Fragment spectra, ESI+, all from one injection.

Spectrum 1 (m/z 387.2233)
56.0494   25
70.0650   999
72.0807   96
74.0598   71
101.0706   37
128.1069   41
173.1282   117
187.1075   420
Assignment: Assigned ions: 187.1075 C8H15N2O3+, 173.1282 C8H17N2O2+, 72.0807 C4H10N+, 70.0650 C4H8N+. Likely formula C17H30N4O6 ([M+H]+, ion C17H31N4O6+). Elutes at 421 s. Collision energy 50.
Chance of each structure for C17H30N4O6 [M+H]+: CC(NC(=O)C1CCCN1C(=O)C(NC(=O)C(N)C(C)O)C(C)C)C(=O)O (in silico), p=0.18; CC(C)C(NC(=O)C(N)C(C)O)C(=O)N1CCCC1C(=O)N(C)CC(=O)O, p=0.06; something else, p=0.76

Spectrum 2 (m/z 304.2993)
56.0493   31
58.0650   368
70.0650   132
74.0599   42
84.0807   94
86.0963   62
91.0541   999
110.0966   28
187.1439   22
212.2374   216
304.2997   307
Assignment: Benzododecinium, CCCCCCCCCCCC[N+](C)(C)Cc1ccccc1 or a close isomer (C21H38N, [M]+). Likely class: Benzene and substituted derivatives. Elutes at 422 s. Collision energy 50.
Chance of each structure for C21H38N [M]+: Benzododecinium, CCCCCCCCCCCC[N+](C)(C)Cc1ccccc1, p=0.95; something else, p=0.05

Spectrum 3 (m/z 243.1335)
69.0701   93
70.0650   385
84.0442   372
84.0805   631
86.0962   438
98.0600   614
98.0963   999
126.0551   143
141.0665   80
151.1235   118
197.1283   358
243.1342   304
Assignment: Main product ions: 98.0963 C6H12N+, 98.0600 C5H8NO+, 86.0962 C5H12N+, 84.0805 C5H10N+, 84.0442 C4H6NO+, 70.0650 C4H8N+. The ion is C11H19N2O4+. Elutes at 422 s. Collision energy 50.

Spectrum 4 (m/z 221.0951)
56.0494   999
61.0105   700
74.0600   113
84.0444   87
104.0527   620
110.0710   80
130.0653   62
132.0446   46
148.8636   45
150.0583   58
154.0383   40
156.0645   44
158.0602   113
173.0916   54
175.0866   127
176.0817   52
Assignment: Assigned ions: 61.0105 C2H5S+, 56.0494 C3H6N+. Level 3: related to the [M+H]+ ion of Methionine, CSCCC(N)C(=O)O, with +C3H5NO (+71.0371 Da). That gives C8H16N2O3S ([M+H]+). Most simply an alanine-size residue added, position undetermined. The scaffold is a hypothesis. Elutes at 422 s. Collision energy 50.

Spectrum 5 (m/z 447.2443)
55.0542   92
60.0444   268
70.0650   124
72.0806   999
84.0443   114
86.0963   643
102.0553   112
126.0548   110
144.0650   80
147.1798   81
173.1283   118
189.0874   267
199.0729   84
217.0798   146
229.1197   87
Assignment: Fragment formulas: 189.0874 C7H13N2O4+, 86.0963 C5H12N+, 72.0806 C4H10N+, 60.0444 C2H6NO+. Likely formula C19H34N4O8 ([M+H]+, ion C19H35N4O8+). Elutes at 422 s. Collision energy 50.

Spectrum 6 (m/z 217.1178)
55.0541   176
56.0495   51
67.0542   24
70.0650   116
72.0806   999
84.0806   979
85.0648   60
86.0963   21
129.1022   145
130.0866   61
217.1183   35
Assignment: Fragment formulas: 84.0806 C5H10N+, 72.0806 C4H10N+, 55.0541 C4H7+. Likely formula C9H16N2O4 ([M+H]+, ion C9H17N2O4+). Likely class: Carboxylic acids and derivatives. Elutes at 422 s. Collision energy 50.
Chance of each structure for C9H16N2O4 [M+H]+: 2,5-Bis(acetylamino)pentanoic acid, CC(=O)NCCCC(NC(C)=O)C(=O)O, p=0.05; 6-acetamido-2-formamidohexanoic acid, CC(=O)NCCCCC(NC=O)C(=O)O, p=0.04; 6-amino-2-(2-oxopropanoylamino)hexanoic acid, CC(=O)C(=O)NC(CCCCN)C(=O)O (in silico), p=0.03; 2-acetamido-6-formamidohexanoic acid, CC(=O)NC(CCCCNC=O)C(=O)O (in silico), p=0.03; something else, p=0.85

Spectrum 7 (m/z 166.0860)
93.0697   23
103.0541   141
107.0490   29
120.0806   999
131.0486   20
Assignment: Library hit: Phenylalanine; C9H11NO2; [M+H]+; NC(Cc1ccccc1)C(=O)O. Class: Organic acids and derivatives > Carboxylic acids and derivatives. Elutes at 422 s. Collision energy 50.

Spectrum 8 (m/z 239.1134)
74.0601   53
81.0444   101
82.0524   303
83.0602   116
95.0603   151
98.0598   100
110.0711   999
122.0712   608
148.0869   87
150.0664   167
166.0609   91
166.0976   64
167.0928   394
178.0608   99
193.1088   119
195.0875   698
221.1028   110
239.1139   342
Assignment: Fragment formulas: 195.0875 C8H11N4O2+, 110.0711 C5H8N3+. The ion is C10H15N4O3+. Likely class: Carboxylic acids and derivatives. May be an in-source fragment. Elutes at 422 s. Collision energy 50.

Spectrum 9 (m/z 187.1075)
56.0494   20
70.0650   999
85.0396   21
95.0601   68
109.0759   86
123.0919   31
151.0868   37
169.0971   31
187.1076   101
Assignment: Main product ions: 109.0759 C6H9N2+, 70.0650 C4H8N+. The ion is C8H15N2O3+. May be an in-source fragment. Elutes at 422 s. Collision energy 50.

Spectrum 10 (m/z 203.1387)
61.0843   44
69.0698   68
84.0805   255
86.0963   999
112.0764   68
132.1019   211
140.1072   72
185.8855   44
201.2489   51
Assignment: Fragment formulas: 132.1019 C6H14NO2+, 86.0963 C5H12N+, 84.0805 C5H10N+. Likely formula C9H18N2O3 ([M+H]+, ion C9H19N2O3+). Likely class: Carboxylic acids and derivatives. Elutes at 423 s. Collision energy 50.
Chance of each structure for C9H18N2O3 [M+H]+: Ala-Ile, CCC(C)C(NC(=O)C(C)N)C(=O)O, p=0.23; Ala-Leu, CC(C)CC(NC(=O)C(C)N)C(=O)O, p=0.04; something else, p=0.73

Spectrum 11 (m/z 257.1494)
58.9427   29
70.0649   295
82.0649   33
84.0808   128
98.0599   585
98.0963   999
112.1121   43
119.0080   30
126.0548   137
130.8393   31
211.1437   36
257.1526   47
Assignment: Peaks explained: 98.0963 C6H12N+, 98.0599 C5H8NO+, 70.0649 C4H8N+. Likely formula C12H20N2O4 ([M+H]+, ion C12H21N2O4+). Likely class: Carboxylic acids and derivatives. Elutes at 423 s. Collision energy 50.
Chance of each structure for C12H20N2O4 [M+H]+: CCC(C)C(NC(=O)CN1CCCC1=O)C(=O)O, p=0.10; CC(C)CC(NC(=O)C1CCCN1C=O)C(=O)O (in silico), p=0.06; CCC(C)C(NC(=O)C1CCCN1C=O)C(=O)O (in silico), p=0.05; CC(C)CC(NC(=O)CN1CCCC1=O)C(=O)O, p=0.03; something else, p=0.76

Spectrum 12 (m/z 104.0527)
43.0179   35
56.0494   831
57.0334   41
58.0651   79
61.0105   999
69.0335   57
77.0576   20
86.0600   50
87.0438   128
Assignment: Fragments: 61.0105 C2H5S+, 58.0651 C3H8N+, 56.0494 C3H6N+. Likely formula C4H9NS ([M+H]+, ion C4H10NS+). Elutes at 423 s. Collision energy 50.
Chance of each structure for C4H9NS [M+H]+: CSCCC=N (in silico), p=0.17; 1-(methylsulfanylmethyl)aziridine, CSCN1CC1, p=0.10; N-(methylsulfanylmethyl)ethenamine, C=CNCSC, p=0.05; something else, p=0.68

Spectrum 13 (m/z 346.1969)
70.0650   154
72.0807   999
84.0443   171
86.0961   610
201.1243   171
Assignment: Fragments: 86.0961 C5H12N+, 72.0807 C4H10N+. Likely formula C15H27N3O6 ([M+H]+, ion C15H28N3O6+). Elutes at 423 s. Collision energy 50.

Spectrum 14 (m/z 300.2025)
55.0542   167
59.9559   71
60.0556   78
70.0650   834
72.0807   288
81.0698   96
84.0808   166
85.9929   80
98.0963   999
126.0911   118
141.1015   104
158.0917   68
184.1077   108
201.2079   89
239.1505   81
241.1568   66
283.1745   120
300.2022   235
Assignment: Main product ions: 126.0911 C7H12NO+, 98.0963 C6H12N+, 84.0808 C5H10N+, 72.0807 C4H10N+, 70.0650 C4H8N+, 55.0542 C4H7+. Likely formula C13H25N5O3 ([M+H]+, ion C13H26N5O3+). Likely class: Carboxylic acids and derivatives. Elutes at 423 s. Collision energy 50.

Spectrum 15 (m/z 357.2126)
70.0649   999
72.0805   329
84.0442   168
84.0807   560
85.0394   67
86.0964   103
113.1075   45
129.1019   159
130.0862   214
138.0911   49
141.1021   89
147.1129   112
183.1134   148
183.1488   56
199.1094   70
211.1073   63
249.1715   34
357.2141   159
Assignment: Fragment formulas: 84.0807 C5H10N+, 70.0649 C4H8N+. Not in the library, but it fragments like PyroGlu-Pro-Lys (NCCCCC(NC(=O)C1CCCN1C(=O)C1CCC(=O)N1)C(=O)O) offset by +2.0157 = +H2. Likely C16H28N4O5, observed as [M+H]+. Suggests two more hydrogens (a reduced form). Treat the relationship as a lead only. Elutes at 424 s. Collision energy 50.

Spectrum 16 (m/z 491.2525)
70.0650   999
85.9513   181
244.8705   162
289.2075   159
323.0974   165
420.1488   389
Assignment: Unassigned. Elutes at 424 s. Collision energy 50.

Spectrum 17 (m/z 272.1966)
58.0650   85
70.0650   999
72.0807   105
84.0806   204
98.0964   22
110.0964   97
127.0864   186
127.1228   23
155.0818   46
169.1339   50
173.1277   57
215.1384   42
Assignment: Fragment formulas: 127.0864 C6H11N2O+, 84.0806 C5H10N+, 72.0807 C4H10N+, 70.0650 C4H8N+. Likely formula C13H25N3O3 ([M+H]+, ion C13H26N3O3+). Likely class: Carboxylic acids and derivatives. Elutes at 424 s. Collision energy 50.

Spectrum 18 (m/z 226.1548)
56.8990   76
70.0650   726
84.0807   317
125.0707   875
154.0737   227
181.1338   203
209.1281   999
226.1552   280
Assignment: Assigned ions: 209.1281 C11H17N2O2+, 125.0707 C6H9N2O+. Likely formula C11H19N3O2 ([M+H]+, ion C11H20N3O2+). Likely class: Carboxylic acids and derivatives. Elutes at 424 s. Collision energy 50.
Chance of each structure for C11H19N3O2 [M+H]+: NCCCCC1NC(=O)C2CCCN2C1=O, p=0.30; something else, p=0.70

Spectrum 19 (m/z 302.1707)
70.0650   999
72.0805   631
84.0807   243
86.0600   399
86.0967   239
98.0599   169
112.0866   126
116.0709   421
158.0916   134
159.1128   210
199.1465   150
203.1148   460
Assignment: Main product ions: 72.0805 C4H10N+, 70.0650 C4H8N+. Likely formula C13H23N3O5 ([M+H]+, ion C13H24N3O5+). Elutes at 424 s. Collision energy 50.

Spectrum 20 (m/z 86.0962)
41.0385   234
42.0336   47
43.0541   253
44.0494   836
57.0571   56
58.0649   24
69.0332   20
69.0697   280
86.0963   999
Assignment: Peaks explained: 69.0697 C5H9+, 44.0494 C2H6N+, 43.0541 C3H7+, 41.0385 C3H5+. The ion is C5H12N+. May be an in-source fragment. Elutes at 424 s. Collision energy 50.

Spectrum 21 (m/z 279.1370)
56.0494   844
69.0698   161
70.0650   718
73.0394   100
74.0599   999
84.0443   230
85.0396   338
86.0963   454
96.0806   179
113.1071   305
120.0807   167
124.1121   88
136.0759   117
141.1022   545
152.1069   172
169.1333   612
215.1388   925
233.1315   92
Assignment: Fragments: 215.1388 C10H19N2O3+, 74.0599 C3H8NO+, 56.0494 C3H6N+. Likely formula C11H22N2O4S ([M+H]+, ion C11H23N2O4S+). Likely class: Carboxylic acids and derivatives. Elutes at 424 s. Collision energy 50.

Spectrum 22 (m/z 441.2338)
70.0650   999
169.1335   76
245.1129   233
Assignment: Fragments: 245.1129 C10H17N2O5+, 169.1335 C9H17N2O+, 70.0650 C4H8N+. Likely formula C20H32N4O7 ([M+H]+, ion C20H33N4O7+). Likely class: Polypeptides. Elutes at 424 s. Collision energy 50.
Chance of each structure for C20H32N4O7 [M+H]+: CC(C)C(NC(=O)C1CCCN1)C(=O)N1CCCC1C(=O)NC(CCC(=O)O)C(=O)O (in silico), p=0.16; CC(C)C(N)C(=O)N1CCCC1C(=O)N1CCCC1C(=O)NC(CCC(=O)O)C(=O)O (in silico), p=0.03; something else, p=0.81

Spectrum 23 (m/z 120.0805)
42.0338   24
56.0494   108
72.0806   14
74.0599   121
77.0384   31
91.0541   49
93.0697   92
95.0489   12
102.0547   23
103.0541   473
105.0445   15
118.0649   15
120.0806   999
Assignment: Peaks explained: 103.0541 C8H7+, 56.0494 C3H6N+. The ion is C8H10N+. May be an in-source fragment. May be an in-source fragment of scan 21. Elutes at 424 s. Collision energy 50.

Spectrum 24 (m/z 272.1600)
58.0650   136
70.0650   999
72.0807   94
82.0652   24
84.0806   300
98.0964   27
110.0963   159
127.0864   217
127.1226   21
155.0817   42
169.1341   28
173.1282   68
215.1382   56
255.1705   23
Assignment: Assigned ions: 127.0864 C6H11N2O+, 110.0963 C7H12N+, 84.0806 C5H10N+, 72.0807 C4H10N+, 70.0650 C4H8N+, 58.0650 C3H8N+. Likely formula C12H21N3O4 ([M+H]+, ion C12H22N3O4+). Likely class: Carboxylic acids and derivatives. Elutes at 424 s. Collision energy 50.
Chance of each structure for C12H21N3O4 [M+H]+: Pro-Val-Gly, CC(C)C(NC(=O)C1CCCN1)C(=O)NCC(=O)O, p=0.30; Pro-Gly-Val, CC(C)C(NC(=O)CNC(=O)C1CCCN1)C(=O)O, p=0.04; something else, p=0.66

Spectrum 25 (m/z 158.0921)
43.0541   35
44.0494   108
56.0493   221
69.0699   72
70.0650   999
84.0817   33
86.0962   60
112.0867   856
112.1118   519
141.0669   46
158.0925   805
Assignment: Main product ions: 112.0867 C5H10N3+, 70.0650 C4H8N+, 56.0493 C3H6N+, 44.0494 C2H6N+. Likely formula C6H11N3O2 ([M+H]+, ion C6H12N3O2+). Likely class: Carboxylic acids and derivatives. Elutes at 424 s. Collision energy 50.
Chance of each structure for C6H11N3O2 [M+H]+: 2-amino-5-(cyanoamino)pentanoic acid, N#CNCCCC(N)C(=O)O, p=0.18; NC1=NCCCC(C(=O)O)N1, p=0.18; 2-amino-2-(propyliminomethylimino)acetic acid, CCCN=CN=C(N)C(=O)O, p=0.04; something else, p=0.60

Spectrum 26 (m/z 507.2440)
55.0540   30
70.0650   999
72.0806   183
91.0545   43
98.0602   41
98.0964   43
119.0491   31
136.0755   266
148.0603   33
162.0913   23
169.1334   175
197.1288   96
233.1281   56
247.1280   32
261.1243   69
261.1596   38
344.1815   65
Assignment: Assigned ions: 169.1334 C9H17N2O+, 136.0755 C8H10NO+, 72.0806 C4H10N+, 70.0650 C4H8N+. Likely formula C24H34N4O8 ([M+H]+, ion C24H35N4O8+). Likely class: Polypeptides. Elutes at 425 s. Collision energy 50.
Chance of each structure for C24H34N4O8 [M+H]+: CC(C)C(NC(=O)C1CCCN1C(=O)C(N)Cc1ccc(O)cc1)C(=O)NC(CCC(=O)O)C(=O)O (in silico), p=0.21; something else, p=0.79

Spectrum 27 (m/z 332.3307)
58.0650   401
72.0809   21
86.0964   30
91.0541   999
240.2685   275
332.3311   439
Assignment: Fragments: 91.0541 C7H7+, 58.0650 C3H8N+. The ion is C23H42N+. Likely class: Benzene and substituted derivatives. Elutes at 425 s. Collision energy 50.

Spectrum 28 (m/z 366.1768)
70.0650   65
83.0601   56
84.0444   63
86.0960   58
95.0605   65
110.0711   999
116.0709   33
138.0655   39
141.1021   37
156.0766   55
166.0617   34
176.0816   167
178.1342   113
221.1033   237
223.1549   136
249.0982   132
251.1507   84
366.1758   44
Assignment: Assigned ions: 249.0982 C11H13N4O3+, 223.1549 C11H19N4O+, 221.1033 C10H13N4O2+, 178.1342 C10H16N3+, 176.0816 C9H10N3O+, 110.0711 C5H8N3+. The ion is C16H24N5O5+. Likely class: Polypeptides. Elutes at 425 s. Collision energy 50.

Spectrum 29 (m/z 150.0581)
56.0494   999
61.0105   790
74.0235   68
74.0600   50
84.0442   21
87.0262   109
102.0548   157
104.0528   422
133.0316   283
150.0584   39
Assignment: Losses: H3N (ammonia) to 133.0316, CH2O2 (formic acid (or H2O + CO)) to 104.0528. Level 2: Methionine | C5H11NO2S | [M+H]+ | CSCCC(N)C(=O)O. (Organic acids and derivatives / Carboxylic acids and derivatives). Elutes at 425 s. Collision energy 50.

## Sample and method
Sample origin: Escherichia coli
Instrument: Thermo Orbitrap Exploris 240
Sample: material: culture supernatant; dose: 4x MIC; strain: clinical isolate; time: 0 h
Title: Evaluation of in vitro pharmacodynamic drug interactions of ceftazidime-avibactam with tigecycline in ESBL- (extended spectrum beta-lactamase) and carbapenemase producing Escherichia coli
